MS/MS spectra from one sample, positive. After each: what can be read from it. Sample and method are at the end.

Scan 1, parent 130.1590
57.0708:19[C4H9+] 58.0659:2[C3H8N+] 72.0814:6[C4H10N+] 74.0967:3[C4H12N+] 85.1017:38[C6H13+] 86.1051:2 103.0867:2 130.1590:100[C8H20N+ (precursor)]
Call: The ion is C8H20N+. Class: Organonitrogen compounds. Elutes at 12.6 min.

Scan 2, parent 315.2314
69.0706:10[C5H9+] 81.0705:30[C6H9+] 93.0703:45[C7H9+] 107.0857:16[C8H11+] 109.1015:22[C8H13+] 123.0443:6[C7H7O2+] 123.1167:13[C9H15+] 135.1168:58[C10H15+] 181.1223:18[C11H17O2+] 193.1222:79[C12H17O2+] 194.1255:11 207.1381:10[C13H19O2+] 221.1534:17[C14H21O2+] 231.1379:10[C15H19O2+] 233.1533:20[C15H21O2+] 235.1687:23[C15H23O2+] 259.1689:38[C17H23O2+] 315.2315:100[C21H31O2+ (precursor)]
Call: C21H31O2+; most likely C21H30O2 as [M+H]+. No structure assigned. Elutes at 12.6 min.
Ranked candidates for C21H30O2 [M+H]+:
  0.21 delta9-Tetrahydrocannabinol, CCCCCc1cc(O)c2c(c1)OC(C)(C)C1CCC(C)=CC21
  0.19 Cannabidiol, C=C(C)C1CCC(C)=CC1c1c(O)cc(CCCCC)cc1O
  0.04 Isotetrahydrocannabinol, C=C(C)C1CCC2(C)CC1c1c(O)cc(CCCCC)cc1O2
  0.04 C=C(C)C1CCC=C(C)C1c1c(O)cc(CCCCC)cc1O
  0.04 CC=CC1CCC(C)=CC1c1c(O)cc(CCCCC)cc1O
  0.48 none of these

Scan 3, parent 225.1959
69.0453:7[C3H5N2+] 121.0647:4[C8H9O+] 165.0546:6 207.1854:100[C13H23N2+] 208.1892:14 225.1955:55[C13H25N2O+ (precursor)]
Call: C13H25N2O+; most likely C13H24N2O as [M+H]+. No structure assigned. Elutes at 12.6 min.
Ranked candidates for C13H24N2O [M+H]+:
  0.36 1-(1H-imidazol-2-yl)decan-1-ol, CCCCCCCCCC(O)c1ncc[nH]1
  0.12 1-(1H-imidazol-2-yl)decan-2-ol, CCCCCCCCC(O)Cc1ncc[nH]1
  0.04 CCCCCCCCCC(O)c1cnc[nH]1 (in silico)
  0.48 none of these

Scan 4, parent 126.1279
58.0660:100[C3H8N+] 84.9602:19 86.0970:24[C5H12N+] 126.1277:24[C8H16N+ (precursor)]
Call: The ion is C8H16N+. May be an in-source fragment. Elutes at 12.6 min.

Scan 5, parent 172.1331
55.0550:7[C4H7+] 58.0660:21 67.0550:49[C5H7+] 72.0452:10 74.0607:74 83.0862:12[C6H11+] 86.0605:13 88.9532:8 89.0714:17 99.0808:31[C6H11O+] 100.1124:44 109.1014:100[C8H13+] 110.1049:8 112.1120:7 126.0915:19 130.1589:9 155.1063:15[C9H15O2+] 172.1329:13[C9H18NO2+ (precursor)]
Call: The ion is C9H18NO2+. Elutes at 12.6 min.

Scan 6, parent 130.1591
57.0707:20[C4H9+] 58.0659:5[C3H8N+] 72.0813:7[C4H10N+] 74.0971:2[C4H12N+] 75.0559:2 85.1017:40[C6H13+] 86.1050:4 103.0871:9 130.1591:100[C8H20N+ (precursor)]
Call: The ion is C8H20N+. Class: Organonitrogen compounds. Elutes at 12.6 min.

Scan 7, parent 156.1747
53.0394:1[C4H5+] 55.0551:3[C4H7+] 58.0660:9[C3H8N+] 69.0705:2[C5H9+] 72.0814:2[C4H10N+] 74.0970:2[C4H12N+] 83.0860:2[C6H11+] 95.0495:4 95.0857:2 100.1125:2[C6H14N+] 102.0918:1 105.0451:1 112.0758:1 126.1277:6[C8H16N+] 140.1433:5[C9H18N+] 141.0002:2 141.1513:4 156.1747:100[C10H22N+ (precursor)]
Call: The ion is C10H22N+. Elutes at 12.7 min.
Ranked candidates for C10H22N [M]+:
  0.10 1,1,4,4-tetramethylazepan-1-ium, CC1(C)CCC[N+](C)(C)CC1
  0.04 1,1,2,2,3,3-hexamethylpyrrolidin-1-ium, CC1(C)CC[N+](C)(C)C1(C)C
  0.86 none of these

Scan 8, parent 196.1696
57.0704:22[C4H9+] 69.0706:100[C5H9+] 79.1018:19 81.0704:46[C6H9+] 83.0861:46[C6H11+] 98.1306:20 128.1548:19 141.0004:21
Call: The ion is C12H22NO+. Elutes at 12.7 min.

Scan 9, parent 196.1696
81.0705:1[C6H9+] 84.0451:1[C4H6NO+] 95.0860:1[C7H11+] 196.1695:100[C12H22NO+ (precursor)]
Call: The ion is C12H22NO+. Elutes at 12.7 min.

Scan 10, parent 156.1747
53.0393:13[C4H5+] 58.0659:14[C3H8N+] 70.0657:9[C4H8N+] 74.0970:15[C4H12N+] 84.0811:9[C5H10N+] 90.9769:10 95.0496:46 95.0860:37 100.1124:14[C6H14N+] 102.0917:23 105.0448:14 112.0756:8 125.0026:18 126.1277:100[C8H16N+] 127.1310:11 140.1433:87[C9H18N+] 141.0004:23 141.1514:39
Call: The ion is C10H22N+. Elutes at 12.7 min.

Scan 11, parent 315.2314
57.0707:17[C4H9+] 69.0707:26[C5H9+] 81.0705:50[C6H9+] 83.0861:17[C6H11+] 93.0704:56[C7H9+] 95.0859:24[C7H11+] 97.1015:18[C7H13+] 107.0858:24[C8H11+] 109.1016:27[C8H13+] 123.1169:21[C9H15+] 135.1168:64[C10H15+] 181.1219:21[C11H17O2+] 193.1222:100[C12H17O2+] 194.1256:18 233.1529:19[C15H21O2+] 235.1685:21[C15H23O2+] 259.1687:47[C17H23O2+] 315.2315:95[C21H31O2+ (precursor)]
Call: C21H31O2+; most likely C21H30O2 as [M+H]+. No structure assigned. Elutes at 12.7 min.
Ranked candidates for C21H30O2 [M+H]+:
  0.20 delta9-Tetrahydrocannabinol, CCCCCc1cc(O)c2c(c1)OC(C)(C)C1CCC(C)=CC21
  0.19 Cannabidiol, C=C(C)C1CCC(C)=CC1c1c(O)cc(CCCCC)cc1O
  0.04 Isotetrahydrocannabinol, C=C(C)C1CCC2(C)CC1c1c(O)cc(CCCCC)cc1O2
  0.04 C=C(C)C1CCC=C(C)C1c1c(O)cc(CCCCC)cc1O
  0.04 CC=CC1CCC(C)=CC1c1c(O)cc(CCCCC)cc1O
  0.49 none of these

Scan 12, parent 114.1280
55.0551:7[C4H7+] 69.0706:6[C5H9+] 70.0657:2[C4H8N+] 71.0860:3[C5H11+] 79.0549:1 97.1015:2[C7H13+] 98.0966:1[C6H12N+] 114.1279:100[C7H16N+ (precursor)]
Call: C7H16N+; most likely C7H15N as [M+H]+. No structure assigned. Elutes at 12.7 min.
Ranked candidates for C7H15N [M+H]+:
  0.10 Azocane, C1CCCNCCC1
  0.04 2,6-Dimethylpiperidine, CC1CCCC(C)N1
  0.03 hept-6-en-1-amine, C=CCCCCCN
  0.03 N-ethenyl-3-methylbutan-1-amine, C=CNCCC(C)C
  0.80 none of these

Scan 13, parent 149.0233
59.0500:7 65.0392:4[C5H5+] 73.0654:7 87.0443:1 91.0545:1 93.0339:2[C6H5O+] 93.0703:2 105.0339:2[C7H5O+] 117.0223:1 121.0285:17[C7H5O2+] 122.0314:1 122.0600:1 123.9644:1 124.9676:1 131.0858:1 149.0233:100[C8H5O3+ (precursor)]
Call: The ion is C8H5O3+. Elutes at 12.7 min.

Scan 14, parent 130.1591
57.0708:21[C4H9+] 58.0659:2[C3H8N+] 72.0814:5[C4H10N+] 74.0970:2[C4H12N+] 85.1017:39[C6H13+] 86.1051:2 103.0870:2 130.1590:100[C8H20N+ (precursor)]
Call: The ion is C8H20N+. Class: Organonitrogen compounds. Elutes at 12.8 min.

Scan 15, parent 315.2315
69.0705:9[C5H9+] 81.0705:31[C6H9+] 93.0703:42[C7H9+] 107.0858:16[C8H11+] 109.1015:17[C8H13+] 123.1170:14[C9H15+] 135.1168:55[C10H15+] 181.1223:17[C11H17O2+] 193.1222:76[C12H17O2+] 194.1255:9 207.1380:12[C13H19O2+] 221.1535:15[C14H21O2+] 231.1379:9[C15H19O2+] 233.1530:16[C15H21O2+] 235.1698:20[C15H23O2+] 247.1684:11[C16H23O2+] 259.1686:37[C17H23O2+] 315.2315:100[C21H31O2+ (precursor)]
Call: C21H31O2+; most likely C21H30O2 as [M+H]+. No structure assigned. Elutes at 12.8 min.
Ranked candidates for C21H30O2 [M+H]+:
  0.21 delta9-Tetrahydrocannabinol, CCCCCc1cc(O)c2c(c1)OC(C)(C)C1CCC(C)=CC21
  0.19 Cannabidiol, C=C(C)C1CCC(C)=CC1c1c(O)cc(CCCCC)cc1O
  0.04 Isotetrahydrocannabinol, C=C(C)C1CCC2(C)CC1c1c(O)cc(CCCCC)cc1O2
  0.04 C=C(C)C1CCC=C(C)C1c1c(O)cc(CCCCC)cc1O
  0.04 CC=CC1CCC(C)=CC1c1c(O)cc(CCCCC)cc1O
  0.48 none of these

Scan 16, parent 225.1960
69.0453:6[C3H5N2+] 93.0702:6[C7H9+] 95.0608:4[C5H7N2+] 165.0553:8 207.1855:100[C13H23N2+] 208.1888:17 225.1958:52[C13H25N2O+ (precursor)]
Call: C13H25N2O+; most likely C13H24N2O as [M+H]+. No structure assigned. Elutes at 12.8 min.
Ranked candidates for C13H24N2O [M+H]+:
  0.36 1-(1H-imidazol-2-yl)decan-1-ol, CCCCCCCCCC(O)c1ncc[nH]1
  0.12 1-(1H-imidazol-2-yl)decan-2-ol, CCCCCCCCC(O)Cc1ncc[nH]1
  0.04 CCCCCCCCCC(O)c1cnc[nH]1 (in silico)
  0.48 none of these

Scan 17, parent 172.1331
58.0660:19 67.0550:53[C5H7+] 72.0452:11 74.0608:78 83.0862:8[C6H11+] 86.0607:16 88.9532:7 89.0716:12 99.0809:29[C6H11O+] 100.1125:43 109.1015:100[C8H13+] 112.1123:7 126.0915:19 130.1593:8 144.1385:9 148.9767:7 155.1066:13[C9H15O2+] 172.1334:14[C9H18NO2+ (precursor)]
Call: The ion is C9H18NO2+. Elutes at 12.8 min.

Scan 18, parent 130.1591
57.0708:24[C4H9+] 58.0660:7[C3H8N+] 72.0814:7[C4H10N+] 74.0971:5[C4H12N+] 75.0556:2 85.1018:39[C6H13+] 86.1050:5 103.0870:8 130.1591:100[C8H20N+ (precursor)]
Call: The ion is C8H20N+. Class: Organonitrogen compounds. Elutes at 12.8 min.

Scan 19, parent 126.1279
58.0660:100[C3H8N+] 84.9602:17 86.0970:26[C5H12N+] 126.1278:27[C8H16N+ (precursor)]
Call: The ion is C8H16N+. May be an in-source fragment. Elutes at 12.8 min.

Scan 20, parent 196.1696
81.0704:1[C6H9+] 84.0449:1[C4H6NO+] 95.0858:1[C7H11+] 196.1694:100[C12H22NO+ (precursor)]
Call: The ion is C12H22NO+. Elutes at 12.8 min.

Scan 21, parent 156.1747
53.0393:10[C4H5+] 57.0706:8[C4H9+] 58.0660:13[C3H8N+] 70.0657:9[C4H8N+] 72.0450:7 74.0970:9[C4H12N+] 95.0495:42 95.0860:30 100.1123:15[C6H14N+] 102.0916:19 105.0449:12 112.0756:9 125.0024:19 126.1278:100[C8H16N+] 127.1314:7 140.1432:76[C9H18N+] 141.0002:20 141.1514:39
Call: The ion is C10H22N+. Elutes at 12.8 min.

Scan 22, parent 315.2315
69.0706:11[C5H9+] 81.0705:35[C6H9+] 93.0704:56[C7H9+] 107.0859:17[C8H11+] 109.1014:17[C8H13+] 123.1169:14[C9H15+] 135.1168:67[C10H15+] 181.1220:20[C11H17O2+] 193.1223:100[C12H17O2+] 194.1258:15 207.1373:13[C13H19O2+] 221.1543:15[C14H21O2+] 231.1369:12 233.1533:19[C15H21O2+] 235.1691:19[C15H23O2+] 259.1691:42[C17H23O2+] 260.1727:8 315.2314:93[C21H31O2+ (precursor)]
Call: C21H31O2+; most likely C21H30O2 as [M+H]+. No structure assigned. Elutes at 12.8 min.
Ranked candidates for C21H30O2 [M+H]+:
  0.21 delta9-Tetrahydrocannabinol, CCCCCc1cc(O)c2c(c1)OC(C)(C)C1CCC(C)=CC21
  0.19 Cannabidiol, C=C(C)C1CCC(C)=CC1c1c(O)cc(CCCCC)cc1O
  0.04 Isotetrahydrocannabinol, C=C(C)C1CCC2(C)CC1c1c(O)cc(CCCCC)cc1O2
  0.04 C=C(C)C1CCC=C(C)C1c1c(O)cc(CCCCC)cc1O
  0.04 CC=CC1CCC(C)=CC1c1c(O)cc(CCCCC)cc1O
  0.48 none of these

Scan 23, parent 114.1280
55.0551:7[C4H7+] 69.0706:5[C5H9+] 70.0658:2[C4H8N+] 71.0861:2[C5H11+] 79.0549:1 96.0810:1 97.1014:2[C7H13+] 114.1279:100[C7H16N+ (precursor)]
Call: C7H16N+; most likely C7H15N as [M+H]+. No structure assigned. Elutes at 12.8 min.
Ranked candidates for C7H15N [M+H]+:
  0.10 Azocane, C1CCCNCCC1
  0.04 2,6-Dimethylpiperidine, CC1CCCC(C)N1
  0.03 hept-6-en-1-amine, C=CCCCCCN
  0.03 N-ethenyl-3-methylbutan-1-amine, C=CNCCC(C)C
  0.80 none of these

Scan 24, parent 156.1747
53.0394:1[C4H5+] 55.0550:2[C4H7+] 58.0660:8[C3H8N+] 69.0707:3[C5H9+] 72.0814:3[C4H10N+] 74.0970:3[C4H12N+] 83.0860:1[C6H11+] 95.0495:3 95.0859:2 100.1124:3[C6H14N+] 102.0918:1 125.0021:1 126.0910:1 126.1279:6[C8H16N+] 140.1432:6[C9H18N+] 141.0005:2 141.1509:2 156.1746:100[C10H22N+ (precursor)]
Call: The ion is C10H22N+. Elutes at 12.9 min.
Ranked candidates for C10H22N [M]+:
  0.10 1,1,4,4-tetramethylazepan-1-ium, CC1(C)CCC[N+](C)(C)CC1
  0.04 1,1,2,2,3,3-hexamethylpyrrolidin-1-ium, CC1(C)CC[N+](C)(C)C1(C)C
  0.86 none of these

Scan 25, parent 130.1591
57.0708:23[C4H9+] 58.0658:6[C3H8N+] 72.0814:5[C4H10N+] 74.0969:5[C4H12N+] 85.1017:41[C6H13+] 86.1051:2 103.0870:5 130.1590:100[C8H20N+ (precursor)]
Call: The ion is C8H20N+. Class: Organonitrogen compounds. Elutes at 12.9 min.

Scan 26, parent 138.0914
56.9657:32 69.0455:22 81.0704:6[C6H9+] 93.0701:6[C7H9+] 98.0967:6 109.0525:76[C6H7NO+•] 110.0604:100[C6H8NO+] 121.0398:41 121.0647:7[C8H9O+] 138.0913:66[C8H12NO+ (precursor)]
Call: C8H12NO+; most likely C8H11NO as [M+H]+. No structure assigned. Elutes at 12.9 min.
Ranked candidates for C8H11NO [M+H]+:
  0.15 4-(ethylamino)phenol, CCNc1ccc(O)cc1
  0.85 none of these

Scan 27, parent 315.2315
69.0705:7[C5H9+] 81.0705:26[C6H9+] 93.0703:41[C7H9+] 107.0859:14[C8H11+] 109.1016:12[C8H13+] 123.0441:7[C7H7O2+] 123.1169:13[C9H15+] 135.1168:61[C10H15+] 181.1218:15[C11H17O2+] 193.1223:83[C12H17O2+] 194.1256:9 207.1374:12[C13H19O2+] 221.1539:14[C14H21O2+] 231.1378:9[C15H19O2+] 233.1540:13[C15H21O2+] 235.1692:24[C15H23O2+] 259.1691:39[C17H23O2+] 315.2315:100[C21H31O2+ (precursor)]
Call: C21H31O2+; most likely C21H30O2 as [M+H]+. No structure assigned. Elutes at 12.9 min.
Ranked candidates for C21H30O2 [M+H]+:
  0.21 delta9-Tetrahydrocannabinol, CCCCCc1cc(O)c2c(c1)OC(C)(C)C1CCC(C)=CC21
  0.19 Cannabidiol, C=C(C)C1CCC(C)=CC1c1c(O)cc(CCCCC)cc1O
  0.04 Isotetrahydrocannabinol, C=C(C)C1CCC2(C)CC1c1c(O)cc(CCCCC)cc1O2
  0.04 C=C(C)C1CCC=C(C)C1c1c(O)cc(CCCCC)cc1O
  0.04 CC=CC1CCC(C)=CC1c1c(O)cc(CCCCC)cc1O
  0.48 none of these

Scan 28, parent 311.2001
71.0862:6[C5H11+] 81.0704:4[C6H9+] 89.0602:5 99.0809:5[C6H11O+] 100.1127:5 195.1174:13[C15H15+] 223.1114:100[C16H15O+] 224.1156:13 237.1281:6[C17H17O+] 241.1221:30[C16H17O2+] 293.1886:33 294.1927:10 311.1998:79[C21H27O2+ (precursor)]
Call: [M+H]+ of C21H26O2: Cannabinol, CCCCCc1cc(O)c2c(c1)OC(C)(C)c1ccc(C)cc1-2, or an isomer much like it. Class: Benzopyrans. Elutes at 12.9 min.
Ranked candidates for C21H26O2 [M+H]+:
  0.36 Cannabinol, CCCCCc1cc(O)c2c(c1)OC(C)(C)c1ccc(C)cc1-2
  0.05 Cannabinodiol, C=C(C)c1ccc(C)cc1-c1c(O)cc(CCCCC)cc1O
  0.04 6,6,10-trimethyl-3-pentylbenzo[c]chromen-1-ol, CCCCCc1cc(O)c2c(c1)OC(C)(C)c1cccc(C)c1-2
  0.55 none of these

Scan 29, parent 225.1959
69.0456:6[C3H5N2+] 93.0704:5[C7H9+] 95.0607:5[C5H7N2+] 121.0647:4[C8H9O+] 161.9695:4 165.0543:5 207.1855:100[C13H23N2+] 208.1888:13 225.1957:53[C13H25N2O+ (precursor)]
Call: C13H25N2O+; most likely C13H24N2O as [M+H]+. No structure assigned. Elutes at 12.9 min.
Ranked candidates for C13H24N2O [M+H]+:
  0.36 1-(1H-imidazol-2-yl)decan-1-ol, CCCCCCCCCC(O)c1ncc[nH]1
  0.12 1-(1H-imidazol-2-yl)decan-2-ol, CCCCCCCCC(O)Cc1ncc[nH]1
  0.04 CCCCCCCCCC(O)c1cnc[nH]1 (in silico)
  0.48 none of these

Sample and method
Source given for the study: Water
Sample: material: drinking water passive sampler extract; method: in-house method, reversed-phase LC-HRMS
Repository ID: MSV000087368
